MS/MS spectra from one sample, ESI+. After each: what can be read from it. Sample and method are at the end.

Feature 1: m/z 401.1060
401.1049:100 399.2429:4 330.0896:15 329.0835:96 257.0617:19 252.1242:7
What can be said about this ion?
Unassigned. RT = 4.5 min

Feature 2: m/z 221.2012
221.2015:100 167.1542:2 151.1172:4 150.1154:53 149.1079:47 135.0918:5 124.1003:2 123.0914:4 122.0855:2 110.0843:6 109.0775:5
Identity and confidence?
Assigned ions: 149.1079 C9H13N2+, 135.0918 C8H11N2+, 123.0914 C7H11N2+. The ion is C14H25N2+. Estimated probability 0.99. RT = 4.6 min

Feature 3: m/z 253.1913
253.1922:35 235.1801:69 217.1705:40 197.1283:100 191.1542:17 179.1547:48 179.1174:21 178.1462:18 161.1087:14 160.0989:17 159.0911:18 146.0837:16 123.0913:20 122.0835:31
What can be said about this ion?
Fragment formulas: 235.1801 C14H23N2O+, 217.1705 C14H21N2+, 197.1283 C10H17N2O2+, 179.1547 C11H19N2+. Ion C14H25N2O2+, likely [M+H]+ of C14H24N2O2; structure open. Estimated probability 0.96. RT = 4.7 min

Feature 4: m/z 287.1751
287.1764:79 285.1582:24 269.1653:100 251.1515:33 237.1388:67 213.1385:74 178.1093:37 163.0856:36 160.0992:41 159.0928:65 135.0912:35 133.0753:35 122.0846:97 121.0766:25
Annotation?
Main product ions: 269.1653 C17H21N2O+, 237.1388 C16H17N2+, 213.1385 C14H17N2+, 159.0928 C10H11N2+. Ion C17H23N2O2+, likely [M+H]+ of C17H22N2O2; structure open. Estimated probability 0.95. RT = 4.7 min

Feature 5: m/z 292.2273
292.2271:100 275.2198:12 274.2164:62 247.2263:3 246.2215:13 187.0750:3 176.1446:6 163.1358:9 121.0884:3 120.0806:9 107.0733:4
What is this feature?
Ion C18H30NO2+, likely [M+H]+ of C18H29NO2; structure open. Estimated probability 0.99. RT = 4.8 min

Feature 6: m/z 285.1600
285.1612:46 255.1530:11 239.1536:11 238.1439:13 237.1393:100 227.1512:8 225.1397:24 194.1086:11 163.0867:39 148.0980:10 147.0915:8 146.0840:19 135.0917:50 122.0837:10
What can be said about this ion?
Fragment formulas: 237.1393 C16H17N2+, 225.1397 C15H17N2+, 163.0867 C9H11N2O+, 147.0915 C9H11N2+, 135.0917 C8H11N2+. Ion C17H21N2O2+, likely [M+H]+ of C17H20N2O2; structure open. Estimated probability 0.82. RT = 4.9 min

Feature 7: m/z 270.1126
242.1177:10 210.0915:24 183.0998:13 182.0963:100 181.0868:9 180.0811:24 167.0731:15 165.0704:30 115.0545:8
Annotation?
Fragments: 210.0915 C14H12NO+, 182.0963 C13H12N+, 165.0704 C13H9+. Ion C16H16NO3+, likely [M+H]+ of C16H15NO3; structure open. Estimated probability 0.94. RT = 4.9 min

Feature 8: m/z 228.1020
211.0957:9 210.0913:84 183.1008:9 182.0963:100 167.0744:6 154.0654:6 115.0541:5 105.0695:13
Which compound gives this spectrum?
Assigned ions: 210.0913 C14H12NO+, 182.0963 C13H12N+. Ion C14H14NO2+, likely [M+H]+ of C14H13NO2; structure open. Estimated probability 0.97. RT = 5.0 min

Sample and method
Source given for the study: food metagenome
Instrument: maXis
Preparation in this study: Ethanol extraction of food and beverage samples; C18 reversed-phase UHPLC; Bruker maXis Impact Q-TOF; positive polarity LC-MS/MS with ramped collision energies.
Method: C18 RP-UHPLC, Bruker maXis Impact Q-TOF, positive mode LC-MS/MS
Material: food and beverage
Extract: ethanol
Data set: Global Foodomics dataset 3500
Accession: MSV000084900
